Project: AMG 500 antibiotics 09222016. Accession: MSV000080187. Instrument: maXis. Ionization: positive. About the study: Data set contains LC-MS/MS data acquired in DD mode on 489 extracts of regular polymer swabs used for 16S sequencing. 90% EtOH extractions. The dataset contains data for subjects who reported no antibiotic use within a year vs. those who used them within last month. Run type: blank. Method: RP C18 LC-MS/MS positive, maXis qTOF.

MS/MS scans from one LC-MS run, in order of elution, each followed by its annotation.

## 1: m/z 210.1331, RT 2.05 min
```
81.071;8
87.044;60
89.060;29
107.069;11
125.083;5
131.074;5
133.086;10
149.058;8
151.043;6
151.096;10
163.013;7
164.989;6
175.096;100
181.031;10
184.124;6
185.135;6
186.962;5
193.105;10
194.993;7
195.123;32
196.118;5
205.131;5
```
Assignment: Likely formula C8H16O5 ([M+NH4]+, ion C8H20NO5+).
Structure candidates for C8H16O5 [M+NH4]+, most likely first: 2-[2-[2-(2-hydroxyethoxy)ethoxy]ethoxy]acetaldehyde, O=CCOCCOCCOCCO, p=0.09; 1,4,7,10-tetraoxacyclododecan-2-ol, OC1COCCOCCOCCO1, p=0.06; 2-[2-(2-hydroxyethoxy)ethoxy]ethyl acetate, CC(=O)OCCOCCOCCO, p=0.05; other, p=0.80
Fragment ions: m/z 81.071 C6H9+; m/z 87.044 C4H7O2+; m/z 89.060 C4H9O2+; m/z 107.069 C4H11O3+; m/z 133.086 C6H13O3+; m/z 151.096 C6H15O4+; m/z 175.096 C8H15O4+; m/z 196.118 C7H18NO5+

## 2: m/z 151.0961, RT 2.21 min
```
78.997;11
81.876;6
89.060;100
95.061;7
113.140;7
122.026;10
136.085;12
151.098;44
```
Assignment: Likely formula C6H14O4 ([M+H]+, ion C6H15O4+). Likely class: Organooxygen compounds.
Structure candidates for C6H14O4 [M+H]+, most likely first: Triethylene glycol, OCCOCCOCCO, p=0.49; other, p=0.51
Fragment ions: m/z 89.060 C4H9O2+; m/z 151.098 C6H15O4+ precursor

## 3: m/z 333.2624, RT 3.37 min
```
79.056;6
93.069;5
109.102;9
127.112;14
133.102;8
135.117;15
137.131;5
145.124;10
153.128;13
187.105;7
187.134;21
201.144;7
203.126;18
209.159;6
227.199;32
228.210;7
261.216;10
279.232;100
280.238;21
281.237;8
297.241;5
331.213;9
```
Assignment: Likely formula C18H36O5 ([M+H]+, ion C18H37O5+). Likely class: Fatty Acyls.
Structure candidates for C18H36O5 [M+H]+, most likely first: 10,11,12-trihydroxyoctadecanoic acid, CCCCCCC(O)C(O)C(O)CCCCCCCCC(=O)O, p=0.09; 9,11,12-trihydroxyoctadecanoic acid, CCCCCCC(O)C(O)CC(O)CCCCCCCC(=O)O, p=0.04; 9,10,12-trihydroxyoctadecanoic acid, CCCCCCC(O)CC(O)C(O)CCCCCCCC(=O)O, p=0.04; Isophloionolic acid, O=C(O)CCCCCCCC(O)C(O)CCCCCCCCO, p=0.03; other, p=0.80
Fragment ions: m/z 93.069 C7H9+; m/z 109.102 C8H13+; m/z 127.112 C8H15O+; m/z 133.102 C10H13+; m/z 135.117 C10H15+; m/z 153.128 C10H17O+; m/z 187.134 C10H19O3+; m/z 203.126 C10H19O4+; m/z 227.199 C14H27O2+; m/z 279.232 C18H31O2+; m/z 297.241 C18H33O3+

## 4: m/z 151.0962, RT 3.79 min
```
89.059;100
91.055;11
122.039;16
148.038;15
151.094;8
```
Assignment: Likely formula C6H14O4 ([M+H]+, ion C6H15O4+). Likely class: Organooxygen compounds.
Structure candidates for C6H14O4 [M+H]+, most likely first: Triethylene glycol, OCCOCCOCCO, p=0.41; other, p=0.59
Fragment ions: m/z 89.059 C4H9O2+

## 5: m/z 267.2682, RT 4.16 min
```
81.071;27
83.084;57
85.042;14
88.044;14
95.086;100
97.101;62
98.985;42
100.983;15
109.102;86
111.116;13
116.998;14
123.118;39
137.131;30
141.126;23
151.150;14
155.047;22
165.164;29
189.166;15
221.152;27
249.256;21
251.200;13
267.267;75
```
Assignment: Ion formula C18H35O+; adduct and structure open.
Fragment ions: m/z 81.071 C6H9+; m/z 95.086 C7H11+; m/z 97.101 C7H13+; m/z 109.102 C8H13+; m/z 111.116 C8H15+; m/z 123.118 C9H15+; m/z 141.126 C9H17O+; m/z 165.164 C12H21+; m/z 249.256 C18H33+; m/z 267.267 C18H35O+ precursor

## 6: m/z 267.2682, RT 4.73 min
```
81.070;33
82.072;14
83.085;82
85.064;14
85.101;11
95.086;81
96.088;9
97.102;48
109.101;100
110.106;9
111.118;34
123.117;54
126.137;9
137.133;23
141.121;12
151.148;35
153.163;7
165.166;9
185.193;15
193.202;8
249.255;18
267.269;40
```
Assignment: Ion formula C18H35O+; adduct and structure open.
Fragment ions: m/z 81.070 C6H9+; m/z 83.085 C6H11+; m/z 85.064 C5H9O+; m/z 85.101 C6H13+; m/z 95.086 C7H11+; m/z 97.102 C7H13+; m/z 109.101 C8H13+; m/z 111.118 C8H15+; m/z 123.117 C9H15+; m/z 137.133 C10H17+; m/z 151.148 C11H19+; m/z 153.163 C11H21+; m/z 267.269 C18H35O+ precursor

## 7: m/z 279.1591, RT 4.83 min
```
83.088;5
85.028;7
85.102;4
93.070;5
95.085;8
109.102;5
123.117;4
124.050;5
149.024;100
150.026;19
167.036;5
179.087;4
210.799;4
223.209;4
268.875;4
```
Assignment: Likely formula C16H22O4 ([M+H]+, ion C16H23O4+).
Structure candidates for C16H22O4 [M+H]+, most likely first: Dibutyl phthalate, CCCCOC(=O)c1ccccc1C(=O)OCCCC, p=0.07; Diisobutyl phthalate, CC(C)COC(=O)c1ccccc1C(=O)OCC(C)C, p=0.03; Octyl hydrogen phthalate, CCCCCCCCOC(=O)c1ccccc1C(=O)O, p=0.03; other, p=0.87
Fragment ions: m/z 85.028 C4H5O2+; m/z 85.102 C6H13+; m/z 93.070 C7H9+; m/z 95.085 C7H11+; m/z 109.102 C8H13+; m/z 123.117 C9H15+; m/z 149.024 C8H5O3+

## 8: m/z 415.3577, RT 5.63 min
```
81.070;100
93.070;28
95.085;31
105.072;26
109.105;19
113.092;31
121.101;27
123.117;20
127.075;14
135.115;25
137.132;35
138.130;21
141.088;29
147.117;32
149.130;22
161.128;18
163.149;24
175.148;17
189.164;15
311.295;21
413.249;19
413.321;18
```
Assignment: Ion formula C28H47O2+; adduct and structure open. Likely class: Steroids and steroid derivatives.
Structure candidates for C28H46O2 [M+H]+, most likely first: Cholesterol Formate, CC(C)CCCC(C)C1CCC2C3CC=C4CC(OC=O)CCC4(C)C3CCC12C, p=0.23; other, p=0.77
Fragment ions: m/z 81.070 C6H9+; m/z 93.070 C7H9+; m/z 95.085 C7H11+; m/z 121.101 C9H13+; m/z 123.117 C9H15+; m/z 127.075 C7H11O2+; m/z 137.132 C10H17+; m/z 147.117 C11H15+; m/z 163.149 C12H19+; m/z 175.148 C13H19+; m/z 189.164 C14H21+; m/z 311.295 C20H39O2+

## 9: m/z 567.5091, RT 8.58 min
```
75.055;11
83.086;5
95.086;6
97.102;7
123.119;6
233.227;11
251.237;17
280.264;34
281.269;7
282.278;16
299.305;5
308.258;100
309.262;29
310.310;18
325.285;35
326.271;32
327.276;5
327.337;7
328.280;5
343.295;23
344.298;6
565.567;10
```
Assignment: Likely formula C34H66N2O4 ([M+H]+, ion C34H67N2O4+).
Fragment ions: m/z 75.055 C2H7N2O+; m/z 83.086 C6H11+; m/z 95.086 C7H11+; m/z 233.227 C17H29+; m/z 251.237 C17H31O+; m/z 280.264 C18H34NO+; m/z 282.278 C18H36NO+; m/z 299.305 C18H39N2O+; m/z 308.258 C19H34NO2+; m/z 310.310 C20H40NO+; m/z 325.285 C19H37N2O2+; m/z 326.271 C19H36NO3+; m/z 327.337 C20H43N2O+; m/z 343.295 C19H39N2O3+

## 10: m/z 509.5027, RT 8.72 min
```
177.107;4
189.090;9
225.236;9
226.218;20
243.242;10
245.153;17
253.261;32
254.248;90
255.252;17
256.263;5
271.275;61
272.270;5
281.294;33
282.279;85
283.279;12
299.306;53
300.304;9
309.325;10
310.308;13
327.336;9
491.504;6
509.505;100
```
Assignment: Likely formula C32H64N2O2 ([M+H]+, ion C32H65N2O2+). Likely class: Fatty Acyls.
Structure candidates for C32H64N2O2 [M+H]+, most likely first: N-[2-(tetradecanoylamino)ethyl]hexadecanamide, CCCCCCCCCCCCCCCC(=O)NCCNC(=O)CCCCCCCCCCCCC, p=0.50; other, p=0.50
Fragment ions: m/z 226.218 C14H28NO+; m/z 243.242 C14H31N2O+; m/z 254.248 C16H32NO+; m/z 256.263 C16H34NO+; m/z 271.275 C16H35N2O+; m/z 281.294 C18H37N2+; m/z 282.279 C18H36NO+; m/z 299.306 C18H39N2O+; m/z 309.325 C20H41N2+; m/z 310.308 C20H40NO+; m/z 327.336 C20H43N2O+; m/z 509.505 C32H65N2O2+ precursor

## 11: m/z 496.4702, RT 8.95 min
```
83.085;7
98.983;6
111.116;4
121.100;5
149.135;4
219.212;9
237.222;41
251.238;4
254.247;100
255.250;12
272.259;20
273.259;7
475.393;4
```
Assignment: Likely formula C31H61NO3 ([M+H]+, ion C31H62NO3+).
Fragment ions: m/z 83.085 C6H11+; m/z 111.116 C8H15+; m/z 219.212 C16H27+; m/z 237.222 C16H29O+; m/z 251.238 C17H31O+; m/z 254.247 C16H32NO+; m/z 272.259 C16H34NO2+

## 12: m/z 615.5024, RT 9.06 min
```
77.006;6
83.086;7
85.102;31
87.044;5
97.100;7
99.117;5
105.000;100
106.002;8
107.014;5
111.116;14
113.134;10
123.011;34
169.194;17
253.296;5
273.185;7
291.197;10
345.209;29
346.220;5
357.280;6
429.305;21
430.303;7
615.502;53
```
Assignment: Level 3: related to the [M+H]+ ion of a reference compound, CCCCCCCCCCCCOC(=O)CCSCCC(=O)OCCCCCCC(O)CCCCC, with +C6H12 (+84.0939 Da). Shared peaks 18, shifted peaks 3. That gives C36H70O5S ([M+H]+). Treat the relationship as a lead only.
Fragment ions: m/z 77.006 C2H5OS+; m/z 83.086 C6H11+; m/z 85.102 C6H13+; m/z 99.117 C7H15+; m/z 105.000 C3H5O2S+; m/z 111.116 C8H15+; m/z 123.011 C3H7O3S+; m/z 169.194 C12H25+; m/z 273.185 C18H25O2+; m/z 291.197 C15H31O3S+; m/z 345.209 C18H33O4S+; m/z 357.280 C21H41O2S+; m/z 429.305 C24H45O4S+; m/z 615.502 C36H71O5S+ precursor
